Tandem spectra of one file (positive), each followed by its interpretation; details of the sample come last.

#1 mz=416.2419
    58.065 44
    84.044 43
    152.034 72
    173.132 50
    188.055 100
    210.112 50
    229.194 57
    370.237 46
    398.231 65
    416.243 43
Ion C24H34NO5+, likely [M+H]+ of C24H33NO5; structure open. tR 299 s.
Fragment ions: 416.243: C24H34NO5+ (precursor); 398.231: C24H32NO4+ loss of H2O; 370.237: C23H32NO3+ loss of CH2O2; 229.194: C17H25+; 210.112: C11H16NO3+; 188.055: C7H10NO5+; 173.132: C13H17+; 152.034: C7H6NO3+; 84.044: C4H6NO+; 58.065: C3H8N+

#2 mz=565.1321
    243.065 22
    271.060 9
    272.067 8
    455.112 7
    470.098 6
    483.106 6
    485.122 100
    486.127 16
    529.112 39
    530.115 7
Ion C29H25O12+, likely [M+H]+ of C29H24O12; structure open. tR 308 s.
Fragment ions: 529.112: C29H21O10+ loss of 2 H2O; 485.122: C28H21O8+ loss of CH4O4; 483.106: C28H19O8+ loss of CH6O4; 455.112: C27H19O7+; 271.060: C15H11O5+; 243.065: C14H11O4+
Possible structures for C29H24O12 [M+H]+ (probability): COc1cc(O)c(C(=O)O)c(-c2c(C)cc(O)c(O)c2-c2c(O)c(O)cc(C)c2-c2cc(O)cc(O)c2C(=O)O)c1 (in silico): 0.13; something else: 0.87

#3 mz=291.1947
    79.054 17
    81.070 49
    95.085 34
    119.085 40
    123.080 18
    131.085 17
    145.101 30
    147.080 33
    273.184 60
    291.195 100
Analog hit: FA 18:2;O3 | [M+H-2H2O]+ | delta -2.0157 | -H2. That gives C18H27O3+. Treat the relationship as a lead only. tR 305 s.
Fragment ions: 291.195: C18H27O3+ (precursor); 273.184: C18H25O2+ loss of H2O; 147.080: C10H11O+; 145.101: C11H13+; 131.085: C10H11+; 123.080: C8H11O+; 119.085: C9H11+; 95.085: C7H11+; 81.070: C6H9+; 79.054: C6H7+

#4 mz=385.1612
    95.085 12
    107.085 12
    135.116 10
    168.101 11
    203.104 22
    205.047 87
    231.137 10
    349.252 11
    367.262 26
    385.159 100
Ion C20H26NaO6+, likely [M+Na]+ of C20H26O6; structure open. tR 299 s.
Fragment ions: 385.159: C20H26NaO6+ (precursor); 231.137: C15H19O2+; 205.047: C9H10NaO4+; 203.104: C11H16NaO2+; 135.116: C10H15+; 107.085: C8H11+; 95.085: C7H11+

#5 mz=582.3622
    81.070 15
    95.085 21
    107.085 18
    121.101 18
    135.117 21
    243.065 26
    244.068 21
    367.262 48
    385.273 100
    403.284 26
Ion C31H52NO9+, likely [M+NH4]+ of C31H48O9; structure open. tR 296 s.
Fragment ions: 403.284: C25H39O4+; 385.273: C25H37O3+; 243.065: C14H11O4+; 135.117: C10H15+; 121.101: C9H13+; 107.085: C8H11+; 95.085: C7H11+; 81.070: C6H9+

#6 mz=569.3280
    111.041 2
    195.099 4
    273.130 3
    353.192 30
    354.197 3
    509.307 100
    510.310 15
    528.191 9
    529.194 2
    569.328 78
Ion C28H50NaO10+, likely [M+Na]+ of C28H50O10; structure open. tR 301 s.
Fragment ions: 569.328: C28H50NaO10+ (precursor); 509.307: C26H46NaO8+ loss of C2H4O2; 353.192: C17H30NaO6+
Possible structures for C28H50O10 [M+Na]+ (probability): Cosmosporaside H, CC(=O)OC(CC(O)C(C)(O)CCC=C(C)C)C(C)=CCOC(C(O)CO)C(O)C(CO)OCC=C(C)C: 0.18; something else: 0.82

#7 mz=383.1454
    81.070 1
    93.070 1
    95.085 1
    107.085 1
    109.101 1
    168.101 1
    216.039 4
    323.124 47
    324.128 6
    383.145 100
Ion C20H24NaO6+, likely [M+Na]+ of C20H24O6; structure open. tR 303 s.
Fragment ions: 383.145: C20H24NaO6+ (precursor); 323.124: C18H20NaO4+ loss of C2H4O2

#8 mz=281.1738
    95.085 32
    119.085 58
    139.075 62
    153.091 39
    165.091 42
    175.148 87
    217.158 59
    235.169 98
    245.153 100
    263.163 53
Ion C16H25O4+, likely [M+H]+ of C16H24O4; structure open. tR 309 s.
Fragment ions: 263.163: C16H23O3+ loss of H2O; 245.153: C16H21O2+ loss of 2 H2O; 235.169: C15H23O2+ loss of CH2O2; 217.158: C15H21O+ loss of CH2O2 + H2O; 175.148: C13H19+; 165.091: C10H13O2+; 153.091: C9H13O2+; 139.075: C8H11O2+; 119.085: C9H11+; 95.085: C7H11+
Possible structures for C16H24O4 [M+H]+ (probability): CC1CCCC=CC2CC(O)CC2C(O)C=CC(=O)O1: 0.24; CC12CCC3C(C)(C(=O)O)CCCC3(C)C1CC(=O)O2: 0.03; something else: 0.73

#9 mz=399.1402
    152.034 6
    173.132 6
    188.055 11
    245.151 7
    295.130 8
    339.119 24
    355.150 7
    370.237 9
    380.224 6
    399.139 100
Ion C20H24NaO7+, likely [M+Na]+ of C20H24O7; structure open. tR 307 s.
Fragment ions: 399.139: C20H24NaO7+ (precursor); 355.150: C19H24NaO5+ loss of CO2; 339.119: C18H20NaO5+ loss of C2H4O2; 295.130: C17H20NaO3+; 173.132: C13H17+

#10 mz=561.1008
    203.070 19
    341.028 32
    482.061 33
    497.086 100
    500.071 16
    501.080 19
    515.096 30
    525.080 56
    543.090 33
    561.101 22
Ion C29H21O12+, likely [M+H]+ of C29H20O12; structure open. tR 297 s.
Fragment ions: 561.101: C29H21O12+ (precursor); 543.090: C29H19O11+ loss of H2O; 525.080: C29H17O10+ loss of 2 H2O; 515.096: C28H19O10+ loss of CH2O2; 501.080: C27H17O10+ loss of C2H4O2; 500.071: C27H16O10+•; 497.086: C28H17O9+ loss of CH2O2 + H2O; 482.061: C27H14O9+•; 341.028: C17H9O8+; 203.070: C12H11O3+

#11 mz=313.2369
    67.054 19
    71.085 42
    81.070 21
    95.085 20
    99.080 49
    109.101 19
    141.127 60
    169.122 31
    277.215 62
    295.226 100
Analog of FA 18:2;O; mass difference +15.9949, +O. Likely C18H32O4, observed as [M+H]+. Reads as an extra oxygen (hydroxylated or oxidized form). The scaffold is a hypothesis. tR 301 s.
Fragment ions: 295.226: C18H31O3+ loss of H2O; 277.215: C18H29O2+ loss of 2 H2O; 169.122: C10H17O2+; 109.101: C8H13+; 99.080: C6H11O+; 95.085: C7H11+; 81.070: C6H9+; 71.085: C5H11+; 67.054: C5H7+

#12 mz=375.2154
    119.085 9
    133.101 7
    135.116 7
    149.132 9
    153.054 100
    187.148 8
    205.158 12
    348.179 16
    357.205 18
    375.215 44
Composition C22H31O5+; not identified further. tR 304 s.
Fragment ions: 375.215: C22H31O5+ (precursor); 357.205: C22H29O4+ loss of H2O; 205.158: C14H21O+; 187.148: C14H19+; 153.054: C8H9O3+; 149.132: C11H17+; 135.116: C10H15+; 133.101: C10H13+; 119.085: C9H11+

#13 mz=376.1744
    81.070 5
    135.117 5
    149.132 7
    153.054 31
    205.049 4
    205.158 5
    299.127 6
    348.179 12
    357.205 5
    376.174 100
Composition C20H26NO6+; not identified further. tR 305 s.
Fragment ions: 376.174: C20H26NO6+ (precursor); 348.179: C19H26NO5+ loss of CO; 299.127: C18H19O4+ loss of C2H7NO2; 205.158: C14H21O+; 205.049: C11H9O4+; 153.054: C8H9O3+; 149.132: C11H17+; 135.117: C10H15+; 81.070: C6H9+

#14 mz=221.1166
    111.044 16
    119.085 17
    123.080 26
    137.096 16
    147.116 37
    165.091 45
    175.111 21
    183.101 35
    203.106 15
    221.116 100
Composition C13H17O3+; not identified further. tR 297 s.
Fragment ions: 221.116: C13H17O3+ (precursor); 203.106: C13H15O2+ loss of H2O; 183.101: C10H15O3+ loss of C3H2; 175.111: C12H15O+ loss of CH2O2; 165.091: C10H13O2+ loss of C3H4O; 147.116: C11H15+ loss of C2H2O3; 137.096: C9H13O+ loss of C4H4O2; 123.080: C8H11O+ loss of C5H6O2; 119.085: C9H11+; 111.044: C6H7O2+

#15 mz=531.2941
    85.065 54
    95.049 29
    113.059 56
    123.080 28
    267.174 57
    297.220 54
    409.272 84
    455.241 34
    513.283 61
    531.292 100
Composition C30H43O8+; not identified further. tR 303 s.
Fragment ions: 531.292: C30H43O8+ (precursor); 513.283: C30H41O7+ loss of H2O; 455.241: C27H35O6+ loss of C3H8O2; 409.272: C27H37O3+; 297.220: C21H29O+; 267.174: C19H23O+; 123.080: C8H11O+; 113.059: C6H9O2+; 95.049: C6H7O+; 85.065: C5H9O+

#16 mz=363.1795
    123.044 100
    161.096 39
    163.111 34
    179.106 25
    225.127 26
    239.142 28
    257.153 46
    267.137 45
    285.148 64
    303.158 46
Ion C20H27O6+, likely [M+H]+ of C20H26O6; structure open. tR 299 s.
Fragment ions: 303.158: C18H23O4+ loss of C2H4O2; 285.148: C18H21O3+ loss of C2H6O3; 267.137: C18H19O2+ loss of C2H8O4; 257.153: C17H21O2+; 239.142: C17H19O+; 225.127: C16H17O+; 179.106: C11H15O2+; 163.111: C11H15O+; 161.096: C11H13O+; 123.044: C7H7O2+

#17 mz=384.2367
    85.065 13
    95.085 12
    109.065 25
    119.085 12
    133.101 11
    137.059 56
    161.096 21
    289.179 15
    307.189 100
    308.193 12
Ion C20H34NO6+, likely [M+NH4]+ of C20H30O6; structure open. tR 307 s.
Fragment ions: 307.189: C18H27O4+ loss of C2H7NO2; 289.179: C18H25O3+ loss of C2H9NO3; 161.096: C11H13O+; 137.059: C8H9O2+; 133.101: C10H13+; 119.085: C9H11+; 109.065: C7H9O+; 95.085: C7H11+; 85.065: C5H9O+

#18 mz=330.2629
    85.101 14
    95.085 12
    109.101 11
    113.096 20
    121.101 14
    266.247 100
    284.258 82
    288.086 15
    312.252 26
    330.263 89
Ion C18H36NO4+, likely [M+H]+ of C18H35NO4; structure open. tR 301 s.
Fragment ions: 330.263: C18H36NO4+ (precursor); 312.252: C18H34NO3+ loss of H2O; 284.258: C17H34NO2+ loss of CH2O2; 266.247: C17H32NO+ loss of CH2O2 + H2O; 121.101: C9H13+; 113.096: C7H13O+; 109.101: C8H13+; 95.085: C7H11+; 85.101: C6H13+
Possible structures for C18H35NO4 [M+H]+ (probability): 2-aminooctadecanedioic acid, NC(CCCCCCCCCCCCCCCC(=O)O)C(=O)O: 0.19; something else: 0.81

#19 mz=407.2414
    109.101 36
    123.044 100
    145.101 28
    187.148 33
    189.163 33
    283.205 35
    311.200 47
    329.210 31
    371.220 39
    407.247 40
Ion C23H35O6+, likely [M+H]+ of C23H34O6; structure open. tR 298 s.
Fragment ions: 371.220: C23H31O4+ loss of 2 H2O; 329.210: C21H29O3+ loss of C2H6O3; 311.200: C21H27O2+ loss of C2H8O4; 283.205: C20H27O+; 189.163: C14H21+; 187.148: C14H19+; 145.101: C11H13+; 123.044: C7H7O2+; 109.101: C8H13+

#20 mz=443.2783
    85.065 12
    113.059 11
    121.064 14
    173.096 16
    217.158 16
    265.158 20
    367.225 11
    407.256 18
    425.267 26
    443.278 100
Composition C27H39O5+; not identified further. tR 306 s.
Fragment ions: 443.278: C27H39O5+ (precursor); 425.267: C27H37O4+ loss of H2O; 407.256: C27H35O3+ loss of 2 H2O; 367.225: C24H31O3+ loss of C3H8O2; 265.158: C19H21O+; 217.158: C15H21O+; 173.096: C12H13O+; 121.064: C8H9O+; 113.059: C6H9O2+; 85.065: C5H9O+

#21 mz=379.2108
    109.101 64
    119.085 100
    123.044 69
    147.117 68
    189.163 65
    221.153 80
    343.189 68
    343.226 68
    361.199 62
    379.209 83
Composition C21H31O6+; not identified further. tR 296 s.
Fragment ions: 379.209: C21H31O6+ (precursor); 361.199: C21H29O5+ loss of H2O; 343.189: C21H27O4+ loss of 2 H2O; 221.153: C14H21O2+; 189.163: C14H21+; 147.117: C11H15+; 123.044: C7H7O2+; 119.085: C9H11+; 109.101: C8H13+
Possible structures for C21H30O6 [M+H]+ (probability): Tricycloalterfurene F, CC(=CC1CC2(C)OC3=C(CC2O1)C(=O)C(O)CC3)CCCC(C)C(=O)O: 0.07; Tricycloalterfurene E, CC(=CC1CC2(C)OC3=C(CC2O1)C(=O)CCC3O)CCCC(C)C(=O)O: 0.03; something else: 0.90

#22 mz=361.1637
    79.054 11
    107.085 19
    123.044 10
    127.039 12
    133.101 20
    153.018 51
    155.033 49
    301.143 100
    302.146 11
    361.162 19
Ion C20H25O6+, likely [M+H]+ of C20H24O6; structure open. tR 306 s.
Fragment ions: 361.162: C20H25O6+ (precursor); 301.143: C18H21O4+ loss of C2H4O2; 155.033: C7H7O4+; 153.018: C7H5O4+; 133.101: C10H13+; 127.039: C6H7O3+; 123.044: C7H7O2+; 107.085: C8H11+; 79.054: C6H7+

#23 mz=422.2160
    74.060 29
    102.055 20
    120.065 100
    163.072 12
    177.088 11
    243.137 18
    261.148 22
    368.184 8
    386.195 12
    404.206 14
Ion C22H32NO7+, likely [M+H]+ of C22H31NO7; structure open. Likely class: Carboxylic acids and derivatives. tR 303 s.
Fragment ions: 404.206: C22H30NO6+ loss of H2O; 386.195: C22H28NO5+ loss of 2 H2O; 368.184: C22H26NO4+ loss of 3 H2O; 261.148: C16H21O3+; 243.137: C16H19O2+; 120.065: C4H10NO3+; 102.055: C4H8NO2+; 74.060: C3H8NO+

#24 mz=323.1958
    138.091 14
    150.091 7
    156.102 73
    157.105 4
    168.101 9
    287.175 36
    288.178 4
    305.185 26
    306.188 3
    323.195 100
Tentative composition C17H27N2O4+. tR 300 s.
Fragment ions: 323.195: C17H27N2O4+ (precursor); 305.185: C17H25N2O3+ loss of H2O; 287.175: C17H23N2O2+ loss of 2 H2O; 168.101: C9H14NO2+; 156.102: C8H14NO2+; 150.091: C9H12NO+; 138.091: C8H12NO+

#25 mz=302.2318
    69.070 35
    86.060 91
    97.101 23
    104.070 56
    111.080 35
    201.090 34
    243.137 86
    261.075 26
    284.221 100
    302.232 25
Ion C16H32NO4+, likely [M+H]+ of C16H31NO4; structure open. tR 302 s.
Fragment ions: 302.232: C16H32NO4+ (precursor); 284.221: C16H30NO3+ loss of H2O; 111.080: C7H11O+; 104.070: C4H10NO2+; 97.101: C7H13+; 86.060: C4H8NO+; 69.070: C5H9+

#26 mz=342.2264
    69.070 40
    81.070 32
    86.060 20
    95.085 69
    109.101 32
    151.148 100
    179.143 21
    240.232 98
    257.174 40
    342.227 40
Composition C18H32NO5+; not identified further. tR 307 s.
Fragment ions: 342.227: C18H32NO5+ (precursor); 257.174: C14H25O4+ loss of C4H7NO; 240.232: C15H30NO+; 179.143: C12H19O+; 151.148: C11H19+; 109.101: C8H13+; 95.085: C7H11+; 86.060: C4H8NO+; 81.070: C6H9+; 69.070: C5H9+

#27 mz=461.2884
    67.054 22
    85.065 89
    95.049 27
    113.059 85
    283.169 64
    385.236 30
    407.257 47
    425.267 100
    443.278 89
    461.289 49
Composition C27H41O6+; not identified further. tR 309 s.
Fragment ions: 461.289: C27H41O6+ (precursor); 443.278: C27H39O5+ loss of H2O; 425.267: C27H37O4+ loss of 2 H2O; 407.257: C27H35O3+ loss of 3 H2O; 385.236: C24H33O4+ loss of C3H8O2; 283.169: C19H23O2+; 113.059: C6H9O2+; 95.049: C6H7O+; 85.065: C5H9O+; 67.054: C5H7+

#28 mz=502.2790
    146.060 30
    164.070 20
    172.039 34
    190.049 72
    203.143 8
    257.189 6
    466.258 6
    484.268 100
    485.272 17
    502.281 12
Composition C28H40NO7+; not identified further. tR 297 s.
Fragment ions: 502.281: C28H40NO7+ (precursor); 484.268: C28H38NO6+ loss of H2O; 466.258: C28H36NO5+ loss of 2 H2O; 257.189: C18H25O+; 203.143: C14H19O+; 190.049: C10H8NO3+; 172.039: C10H6NO2+; 164.070: C9H10NO2+; 146.060: C9H8NO+

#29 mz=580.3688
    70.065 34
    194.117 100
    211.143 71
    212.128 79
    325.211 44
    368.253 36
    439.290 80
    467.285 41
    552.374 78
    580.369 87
Ion C29H50N5O7+, likely [M+H]+ of C29H49N5O7; structure open. tR 305 s.
Fragment ions: 580.369: C29H50N5O7+ (precursor); 552.374: C28H50N5O6+ loss of CO; 467.285: C23H39N4O6+; 439.290: C22H39N4O5+; 368.253: C19H34N3O4+; 325.211: C17H29N2O4+; 212.128: C11H18NO3+; 211.143: C11H19N2O2+; 194.117: C11H16NO2+; 70.065: C4H8N+

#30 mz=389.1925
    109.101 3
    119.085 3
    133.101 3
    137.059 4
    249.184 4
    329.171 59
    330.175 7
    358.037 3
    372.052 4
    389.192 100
Ion C20H30NaO6+, likely [M+Na]+ of C20H30O6; structure open. tR 306 s.
Fragment ions: 389.192: C20H30NaO6+ (precursor); 329.171: C18H26NaO4+ loss of C2H4O2; 249.184: C16H25O2+; 137.059: C8H9O2+; 133.101: C10H13+; 119.085: C9H11+; 109.101: C8H13+

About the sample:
MS platform: Q Exactive
Run type: pooled QC
Method: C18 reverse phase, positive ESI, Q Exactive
Study: Chemical and Genetic Fungal Diversity
